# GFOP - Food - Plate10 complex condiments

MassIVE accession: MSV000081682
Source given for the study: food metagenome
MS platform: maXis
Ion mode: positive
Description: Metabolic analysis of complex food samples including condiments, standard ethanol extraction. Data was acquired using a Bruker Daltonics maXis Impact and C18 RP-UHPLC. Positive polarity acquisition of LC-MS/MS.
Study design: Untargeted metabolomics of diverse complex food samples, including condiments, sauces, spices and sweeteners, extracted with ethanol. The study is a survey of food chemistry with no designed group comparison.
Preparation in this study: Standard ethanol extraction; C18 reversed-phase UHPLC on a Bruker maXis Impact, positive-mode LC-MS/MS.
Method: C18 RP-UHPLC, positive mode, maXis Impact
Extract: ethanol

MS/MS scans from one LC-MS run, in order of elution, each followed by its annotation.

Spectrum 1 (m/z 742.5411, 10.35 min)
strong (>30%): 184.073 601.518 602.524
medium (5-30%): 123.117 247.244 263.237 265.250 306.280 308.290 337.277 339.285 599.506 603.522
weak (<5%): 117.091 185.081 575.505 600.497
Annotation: The ion is C41H77NO8P+. Class: Glycerophospholipids. (p = 0.99).
Peaks:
  m/z 117.091 C6H13O2+
  m/z 123.117 C9H15+
  m/z 184.073 C5H15NO4P+
  m/z 185.081 C9H13O4+
  m/z 263.237 C18H31O+
  m/z 306.280 C20H36NO+
  m/z 575.505 C37H67O4+
  m/z 599.506 C39H67O4+
  m/z 600.497 C38H66NO4+
  m/z 601.518 C39H69O4+

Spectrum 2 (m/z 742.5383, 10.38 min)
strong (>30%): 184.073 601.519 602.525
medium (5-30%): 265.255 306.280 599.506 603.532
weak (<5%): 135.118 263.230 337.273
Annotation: The ion is C41H77NO8P+. Class: Glycerophospholipids. (p = 1.00).
Peaks:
  m/z 184.073 C5H15NO4P+
  m/z 306.280 C20H36NO+
  m/z 337.273 C21H37O3+
  m/z 599.506 C39H67O4+
  m/z 601.519 C39H69O4+

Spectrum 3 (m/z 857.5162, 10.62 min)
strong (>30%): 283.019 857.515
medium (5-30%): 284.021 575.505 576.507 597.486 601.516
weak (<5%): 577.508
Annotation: Likely formula C43H79O13P ([M+Na]+, ion C43H79NaO13P+). Class: Glycerophospholipids. (p = 0.99).
Peaks:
  m/z 283.019 C6H13NaO9P+
  m/z 575.505 C37H67O4+
  m/z 601.516 C37H70NaO4+
  m/z 857.515 C43H79NaO13P+ (precursor)

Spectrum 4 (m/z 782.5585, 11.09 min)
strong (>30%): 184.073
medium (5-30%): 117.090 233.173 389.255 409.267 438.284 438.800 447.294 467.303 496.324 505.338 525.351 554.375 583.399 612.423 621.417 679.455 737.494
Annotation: No annotation.

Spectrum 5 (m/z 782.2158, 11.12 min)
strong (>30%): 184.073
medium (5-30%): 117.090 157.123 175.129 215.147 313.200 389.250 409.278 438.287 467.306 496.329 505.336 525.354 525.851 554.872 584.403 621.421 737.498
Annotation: No confident match or formula.

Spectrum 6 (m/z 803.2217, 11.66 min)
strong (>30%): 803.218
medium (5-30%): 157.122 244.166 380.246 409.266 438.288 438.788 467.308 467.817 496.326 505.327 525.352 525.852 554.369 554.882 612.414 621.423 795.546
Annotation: No annotation.

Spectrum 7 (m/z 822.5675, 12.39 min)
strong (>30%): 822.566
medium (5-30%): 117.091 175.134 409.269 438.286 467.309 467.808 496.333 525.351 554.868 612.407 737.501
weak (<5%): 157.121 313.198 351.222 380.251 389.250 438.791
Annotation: Not annotated.

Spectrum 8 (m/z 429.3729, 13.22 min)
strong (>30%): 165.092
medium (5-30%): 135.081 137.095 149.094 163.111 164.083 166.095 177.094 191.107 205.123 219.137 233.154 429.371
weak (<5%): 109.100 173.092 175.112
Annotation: The ion is C29H49O2+. Class: Prenol lipids. (p = 0.98).
Peaks:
  m/z 109.100 C8H13+
  m/z 135.081 C9H11O+
  m/z 163.111 C11H15O+
  m/z 164.083 C10H12O2+•
  m/z 165.092 C10H13O2+
  m/z 175.112 C12H15O+
  m/z 191.107 C12H15O2+
  m/z 205.123 C13H17O2+
  m/z 233.154 C15H21O2+
  m/z 429.371 C29H49O2+ (precursor)
Chance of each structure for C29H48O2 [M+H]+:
  Cc1c(C)c2c(c(C)c1O)CCC(C)(C=CCC(C)CCCC(C)CCCC(C)C)O2, p=26%
  something else, p=74%
